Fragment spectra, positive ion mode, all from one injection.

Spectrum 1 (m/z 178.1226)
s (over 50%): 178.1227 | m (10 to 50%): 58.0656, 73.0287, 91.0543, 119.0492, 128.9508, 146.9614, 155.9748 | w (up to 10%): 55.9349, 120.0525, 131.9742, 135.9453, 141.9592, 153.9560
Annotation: The ion is C11H16NO+. Possibly formed in the source. (p = 1.00). Elutes at 7.8 min.
Peak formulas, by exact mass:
  m/z 58.0656 C3H8N+
  m/z 91.0543 C7H7+ (loss of C4H9NO)
  m/z 119.0492 C8H7O+ (loss of C3H9N)
  m/z 178.1227 C11H16NO+ (precursor)

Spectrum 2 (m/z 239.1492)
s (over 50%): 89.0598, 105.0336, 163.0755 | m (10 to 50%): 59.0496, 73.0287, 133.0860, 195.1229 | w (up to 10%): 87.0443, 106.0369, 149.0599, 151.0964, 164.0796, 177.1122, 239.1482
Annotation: The ion is C10H23O6+. Possibly formed in the source. (p = 0.98). Elutes at 8.2 min.
Peak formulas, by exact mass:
  m/z 59.0496 C3H7O+
  m/z 73.0287 C3H5O2+
  m/z 87.0443 C4H7O2+
  m/z 89.0598 C4H9O2+
  m/z 105.0336 C7H5O+
  m/z 133.0860 C6H13O3+
  m/z 195.1229 C8H19O5+ (loss of C2H4O)
  m/z 239.1482 C10H23O6+ (precursor)

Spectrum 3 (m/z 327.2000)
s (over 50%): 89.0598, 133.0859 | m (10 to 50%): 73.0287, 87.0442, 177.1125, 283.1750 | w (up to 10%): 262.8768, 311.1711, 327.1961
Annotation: [M+H]+ of C14H30O8: heptaethylene glycol, OCCOCCOCCOCCOCCOCCOCCO, or an isomer much like it. (p = 0.96). Elutes at 8.2 min.
Peak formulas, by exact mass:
  m/z 73.0287 C3H5O2+
  m/z 87.0442 C4H7O2+
  m/z 89.0598 C4H9O2+
  m/z 133.0859 C6H13O3+
  m/z 177.1125 C8H17O4+
  m/z 283.1750 C12H27O7+ (loss of C2H4O)
Structure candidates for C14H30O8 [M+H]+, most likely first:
  heptaethylene glycol, OCCOCCOCCOCCOCCOCCOCCO, p=50%
  other, p=50%

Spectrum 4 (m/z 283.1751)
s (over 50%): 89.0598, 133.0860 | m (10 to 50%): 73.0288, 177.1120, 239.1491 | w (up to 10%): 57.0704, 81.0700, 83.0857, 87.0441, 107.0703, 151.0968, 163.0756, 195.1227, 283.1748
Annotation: Formula C12H26O7, ion [M+H]+. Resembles Hexaethylene glycol (C(COCCOCCO)OCCOCCOCCO) but not peak for peak; possibly an isomer. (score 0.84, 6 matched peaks) Possibly an in-source product of scan 3. Elutes at 8.2 min.
Peak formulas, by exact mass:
  m/z 87.0441 C4H7O2+
  m/z 89.0598 C4H9O2+
  m/z 133.0860 C6H13O3+
  m/z 151.0968 C6H15O4+
  m/z 177.1120 C8H17O4+
  m/z 195.1227 C8H19O5+ (loss of C4H8O2)
  m/z 239.1491 C10H23O6+ (loss of C2H4O)
  m/z 283.1748 C12H27O7+ (precursor)

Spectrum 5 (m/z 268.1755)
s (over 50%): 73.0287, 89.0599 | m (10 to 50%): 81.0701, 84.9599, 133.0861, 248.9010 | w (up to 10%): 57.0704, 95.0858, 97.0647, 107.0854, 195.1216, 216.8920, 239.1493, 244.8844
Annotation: Ion C11H26NO6+, likely [M+NH4]+ of C11H22O6; structure open. (p = 0.95). Elutes at 8.4 min.
Peak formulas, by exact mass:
  m/z 57.0704 C4H9+
  m/z 73.0287 C3H5O2+
  m/z 81.0701 C6H9+
  m/z 89.0599 C4H9O2+
  m/z 95.0858 C7H11+
  m/z 97.0647 C6H9O+
  m/z 107.0854 C8H11+
  m/z 133.0861 C6H13O3+
  m/z 195.1216 C8H19O5+ (loss of C3H7NO)
  m/z 239.1493 C10H23O6+ (loss of CH3N)
Structure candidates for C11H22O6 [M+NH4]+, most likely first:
  CCOCCOCCOCCOCCOC=O (in silico), p=10%
  3-[2-[2-[2-(2-hydroxyethoxy)ethoxy]ethoxy]ethoxy]propanal, O=CCCOCCOCCOCCOCCO, p=9%
  2-[2-[2-[2-(oxiran-2-ylmethoxy)ethoxy]ethoxy]ethoxy]ethanol, OCCOCCOCCOCCOCC1CO1, p=4%
  other, p=77%

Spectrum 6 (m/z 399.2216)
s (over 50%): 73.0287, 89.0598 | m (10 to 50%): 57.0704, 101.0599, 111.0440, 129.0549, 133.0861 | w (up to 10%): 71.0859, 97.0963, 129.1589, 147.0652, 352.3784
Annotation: Ion C17H35O10+, likely [M+H]+ of C17H34O10; structure open. (p = 0.91). Elutes at 8.4 min.
Peak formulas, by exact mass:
  m/z 57.0704 C4H9+
  m/z 71.0859 C5H11+
  m/z 73.0287 C3H5O2+
  m/z 89.0598 C4H9O2+
  m/z 101.0599 C5H9O2+
  m/z 111.0440 C6H7O2+
  m/z 129.0549 C6H9O3+
  m/z 133.0861 C6H13O3+
  m/z 147.0652 C6H11O4+
Structure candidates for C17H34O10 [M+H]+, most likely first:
  O=COCCOCCOCCOCCOCCOCCOCCOCCO (in silico), p=17%
  O=C(O)CCOCCOCCOCCOCCOCCOCCOCCO, p=15%
  other, p=68%

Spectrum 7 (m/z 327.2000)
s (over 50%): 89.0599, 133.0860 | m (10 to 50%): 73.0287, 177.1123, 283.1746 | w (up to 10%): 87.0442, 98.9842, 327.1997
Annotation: [M+H]+ of C14H30O8: heptaethylene glycol, OCCOCCOCCOCCOCCOCCOCCO, or an isomer much like it. (p = 0.96). Elutes at 8.5 min.
Peak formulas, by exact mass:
  m/z 73.0287 C3H5O2+
  m/z 87.0442 C4H7O2+
  m/z 89.0599 C4H9O2+
  m/z 133.0860 C6H13O3+
  m/z 177.1123 C8H17O4+
  m/z 283.1746 C12H27O7+ (loss of C2H4O)
  m/z 327.1997 C14H31O8+ (precursor)
Structure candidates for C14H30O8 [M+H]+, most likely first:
  heptaethylene glycol, OCCOCCOCCOCCOCCOCCOCCO, p=50%
  other, p=50%

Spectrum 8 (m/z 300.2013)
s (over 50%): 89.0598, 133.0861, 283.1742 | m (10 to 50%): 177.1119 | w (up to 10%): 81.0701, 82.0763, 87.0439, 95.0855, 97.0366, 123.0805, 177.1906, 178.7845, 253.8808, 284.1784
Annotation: [M+NH4]+ of C12H26O7: Hexaethylene glycol, OCCOCCOCCOCCOCCOCCO. Class: Organooxygen compounds. (p = 0.93). Elutes at 8.5 min.
Peak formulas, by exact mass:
  m/z 81.0701 C6H9+
  m/z 87.0439 C4H7O2+
  m/z 89.0598 C4H9O2+ (*CCOCCO)
  m/z 95.0855 C7H11+
  m/z 133.0861 C6H13O3+ (*CCOCCOCCO)
  m/z 283.1742 C12H27O7+ (loss of NH3)
Structure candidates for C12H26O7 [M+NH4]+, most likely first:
  Hexaethylene glycol, OCCOCCOCCOCCOCCOCCO, p=93%
  other, p=7%

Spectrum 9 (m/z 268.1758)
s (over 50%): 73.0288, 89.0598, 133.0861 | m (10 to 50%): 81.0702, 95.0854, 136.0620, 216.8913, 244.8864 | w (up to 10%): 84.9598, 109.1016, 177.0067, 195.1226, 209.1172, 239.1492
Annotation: The ion is C11H26NO6+. (p = 0.96). Elutes at 8.6 min.
Peak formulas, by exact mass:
  m/z 73.0288 C3H5O2+
  m/z 81.0702 C6H9+
  m/z 89.0598 C4H9O2+
  m/z 95.0854 C7H11+
  m/z 109.1016 C8H13+
  m/z 133.0861 C6H13O3+
  m/z 195.1226 C8H19O5+ (loss of C3H7NO)
  m/z 239.1492 C10H23O6+ (loss of CH3N)
Structure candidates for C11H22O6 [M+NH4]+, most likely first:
  3-[2-[2-[2-(2-hydroxyethoxy)ethoxy]ethoxy]ethoxy]propanal, O=CCCOCCOCCOCCOCCO, p=25%
  CCOCCOCCOCCOCCOC=O (in silico), p=6%
  2-[2-[2-[2-(oxiran-2-ylmethoxy)ethoxy]ethoxy]ethoxy]ethanol, OCCOCCOCCOCCOCC1CO1, p=3%
  other, p=66%

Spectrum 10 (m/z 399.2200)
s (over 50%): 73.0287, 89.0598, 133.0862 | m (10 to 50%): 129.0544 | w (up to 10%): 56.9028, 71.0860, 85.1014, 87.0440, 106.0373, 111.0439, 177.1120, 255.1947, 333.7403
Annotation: Ion C17H35O10+, likely [M+H]+ of C17H34O10; structure open. (p = 0.92). Elutes at 8.6 min.
Peak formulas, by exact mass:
  m/z 71.0860 C5H11+
  m/z 73.0287 C3H5O2+
  m/z 85.1014 C6H13+
  m/z 87.0440 C4H7O2+
  m/z 89.0598 C4H9O2+
  m/z 111.0439 C6H7O2+
  m/z 129.0544 C6H9O3+
  m/z 133.0862 C6H13O3+
  m/z 177.1120 C8H17O4+
  m/z 255.1947 C15H27O3+
Structure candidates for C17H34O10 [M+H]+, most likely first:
  O=COCCOCCOCCOCCOCCOCCOCCOCCO (in silico), p=17%
  O=C(O)CCOCCOCCOCCOCCOCCOCCOCCO, p=15%
  other, p=68%

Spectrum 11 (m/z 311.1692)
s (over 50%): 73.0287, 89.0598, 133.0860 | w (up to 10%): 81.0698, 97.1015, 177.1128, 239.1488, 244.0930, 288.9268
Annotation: Ion C13H27O8+, likely [M+H]+ of C13H26O8; structure open. (p = 0.98). Elutes at 8.6 min.
Peak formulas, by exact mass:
  m/z 73.0287 C3H5O2+
  m/z 81.0698 C6H9+
  m/z 89.0598 C4H9O2+
  m/z 97.1015 C7H13+
  m/z 133.0860 C6H13O3+
  m/z 177.1128 C8H17O4+
  m/z 239.1488 C10H23O6+ (loss of C3H4O2)
Structure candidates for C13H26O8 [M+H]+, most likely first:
  O=COCCOCCOCCOCCOCCOCCO, p=50%
  O=C(O)CCOCCOCCOCCOCCOCCO, p=3%
  other, p=47%

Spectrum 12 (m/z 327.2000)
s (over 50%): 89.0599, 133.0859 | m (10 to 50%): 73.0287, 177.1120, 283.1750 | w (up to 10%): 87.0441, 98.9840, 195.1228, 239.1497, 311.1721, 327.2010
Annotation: [M+H]+ of C14H30O8: heptaethylene glycol, OCCOCCOCCOCCOCCOCCOCCO, or an isomer much like it. (p = 0.96). Elutes at 8.7 min.
Peak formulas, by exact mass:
  m/z 73.0287 C3H5O2+
  m/z 87.0441 C4H7O2+
  m/z 89.0599 C4H9O2+
  m/z 133.0859 C6H13O3+
  m/z 177.1120 C8H17O4+
  m/z 283.1750 C12H27O7+ (loss of C2H4O)
  m/z 327.2010 C14H31O8+ (precursor)
Structure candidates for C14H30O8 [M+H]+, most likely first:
  heptaethylene glycol, OCCOCCOCCOCCOCCOCCOCCO, p=50%
  other, p=50%

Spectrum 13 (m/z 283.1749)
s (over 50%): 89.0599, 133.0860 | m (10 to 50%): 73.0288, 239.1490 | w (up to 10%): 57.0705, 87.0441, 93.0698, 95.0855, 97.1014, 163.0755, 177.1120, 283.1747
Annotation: Formula C12H26O7, ion [M+H]+. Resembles Hexaethylene glycol (OCCOCCOCCOCCOCCOCCO) but not peak for peak; possibly an isomer. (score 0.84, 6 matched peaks) May be an in-source fragment of scan 12. Elutes at 8.7 min.
Peak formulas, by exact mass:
  m/z 87.0441 C4H7O2+
  m/z 89.0599 C4H9O2+
  m/z 133.0860 C6H13O3+
  m/z 177.1120 C8H17O4+
  m/z 239.1490 C10H23O6+ (loss of C2H4O)
  m/z 283.1747 C12H27O7+ (precursor)

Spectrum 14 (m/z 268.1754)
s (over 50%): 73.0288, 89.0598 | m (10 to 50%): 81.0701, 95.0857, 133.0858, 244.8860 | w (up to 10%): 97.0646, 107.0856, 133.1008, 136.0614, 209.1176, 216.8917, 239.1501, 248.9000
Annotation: Ion C11H26NO6+, likely [M+NH4]+ of C11H22O6; structure open. (p = 0.92). Elutes at 8.8 min.
Peak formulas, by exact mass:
  m/z 73.0288 C3H5O2+
  m/z 81.0701 C6H9+
  m/z 89.0598 C4H9O2+
  m/z 95.0857 C7H11+
  m/z 97.0646 C6H9O+
  m/z 107.0856 C8H11+
  m/z 133.0858 C6H13O3+
  m/z 133.1008 C10H13+
  m/z 239.1501 C10H23O6+ (loss of CH3N)
Structure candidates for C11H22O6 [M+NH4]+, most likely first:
  CCOCCOCCOCCOCCOC=O (in silico), p=10%
  3-[2-[2-[2-(2-hydroxyethoxy)ethoxy]ethoxy]ethoxy]propanal, O=CCCOCCOCCOCCOCCO, p=9%
  2-[2-[2-[2-(oxiran-2-ylmethoxy)ethoxy]ethoxy]ethoxy]ethanol, OCCOCCOCCOCCOCC1CO1, p=4%
  other, p=77%

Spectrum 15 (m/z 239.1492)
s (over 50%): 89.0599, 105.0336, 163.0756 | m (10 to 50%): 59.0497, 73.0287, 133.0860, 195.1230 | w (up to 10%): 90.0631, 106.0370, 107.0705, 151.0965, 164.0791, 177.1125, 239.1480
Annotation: The ion is C10H23O6+. Possibly formed in the source. (p = 1.00). Elutes at 8.8 min.
Peak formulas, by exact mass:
  m/z 59.0497 C3H7O+
  m/z 73.0287 C3H5O2+
  m/z 89.0599 C4H9O2+
  m/z 105.0336 C7H5O+
  m/z 133.0860 C6H13O3+
  m/z 151.0965 C6H15O4+ (loss of C4H8O2)
  m/z 177.1125 C8H17O4+ (loss of C2H6O2)
  m/z 195.1230 C8H19O5+ (loss of C2H4O)
  m/z 239.1480 C10H23O6+ (precursor)

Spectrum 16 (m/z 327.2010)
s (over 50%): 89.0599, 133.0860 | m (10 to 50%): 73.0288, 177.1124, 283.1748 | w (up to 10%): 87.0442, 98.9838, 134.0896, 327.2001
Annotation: [M+H]+ of C14H30O8: heptaethylene glycol, OCCOCCOCCOCCOCCOCCOCCO, or an isomer much like it. Class: Organooxygen compounds. (p = 0.96). Elutes at 8.8 min.
Peak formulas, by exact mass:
  m/z 73.0288 C3H5O2+
  m/z 87.0442 C4H7O2+
  m/z 89.0599 C4H9O2+
  m/z 133.0860 C6H13O3+
  m/z 177.1124 C8H17O4+
  m/z 283.1748 C12H27O7+ (loss of C2H4O)
  m/z 327.2001 C14H31O8+ (precursor)
Structure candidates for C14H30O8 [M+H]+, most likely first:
  heptaethylene glycol, OCCOCCOCCOCCOCCOCCOCCO, p=50%
  other, p=50%

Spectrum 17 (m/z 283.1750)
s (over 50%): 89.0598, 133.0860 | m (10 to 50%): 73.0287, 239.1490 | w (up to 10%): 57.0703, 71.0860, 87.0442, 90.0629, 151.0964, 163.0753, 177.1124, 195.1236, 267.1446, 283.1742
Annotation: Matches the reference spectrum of Hexaethylene glycol. Formula C12H26O7, ion [M+H]+, structure C(COCCO)OCCOCCOCCOCCO. No standard was run, so an isomer is possible. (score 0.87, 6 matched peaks) Possibly an in-source product of scan 16. Elutes at 8.9 min.
Peak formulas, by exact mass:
  m/z 87.0442 C4H7O2+
  m/z 89.0598 C4H9O2+ (*CCOCCO)
  m/z 133.0860 C6H13O3+ (*CCOCCOCCO)
  m/z 151.0964 C6H15O4+ (*OCCOCCOCCO)
  m/z 177.1124 C8H17O4+ (*CCOCCOCCOCCO)
  m/z 195.1236 C8H19O5+ (*OCCOCCOCCOCCO)
  m/z 239.1490 C10H23O6+ (loss of C2H4O)
  m/z 283.1742 C12H27O7+ (precursor)

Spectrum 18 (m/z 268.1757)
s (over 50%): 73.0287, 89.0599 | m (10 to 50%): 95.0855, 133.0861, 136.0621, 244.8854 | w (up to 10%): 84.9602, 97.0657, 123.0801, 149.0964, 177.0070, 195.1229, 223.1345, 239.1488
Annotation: The ion is C11H26NO6+. (p = 0.96). Elutes at 8.9 min.
Peak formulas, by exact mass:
  m/z 73.0287 C3H5O2+
  m/z 89.0599 C4H9O2+
  m/z 95.0855 C7H11+
  m/z 97.0657 C6H9O+
  m/z 123.0801 C8H11O+
  m/z 133.0861 C6H13O3+
  m/z 149.0964 C10H13O+
  m/z 195.1229 C8H19O5+ (loss of C3H7NO)
  m/z 239.1488 C10H23O6+ (loss of CH3N)
Structure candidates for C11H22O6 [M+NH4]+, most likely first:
  3-[2-[2-[2-(2-hydroxyethoxy)ethoxy]ethoxy]ethoxy]propanal, O=CCCOCCOCCOCCOCCO, p=25%
  CCOCCOCCOCCOCCOC=O (in silico), p=6%
  2-[2-[2-[2-(oxiran-2-ylmethoxy)ethoxy]ethoxy]ethoxy]ethanol, OCCOCCOCCOCCOCC1CO1, p=3%
  other, p=66%

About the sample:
Species: Homo sapiens
MS platform: Q Exactive
Study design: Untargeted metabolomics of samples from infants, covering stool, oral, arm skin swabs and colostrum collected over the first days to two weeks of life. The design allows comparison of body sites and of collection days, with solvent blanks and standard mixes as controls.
Extract: ethanol-water (9:1)
Time: day 5
Material: feces
Method: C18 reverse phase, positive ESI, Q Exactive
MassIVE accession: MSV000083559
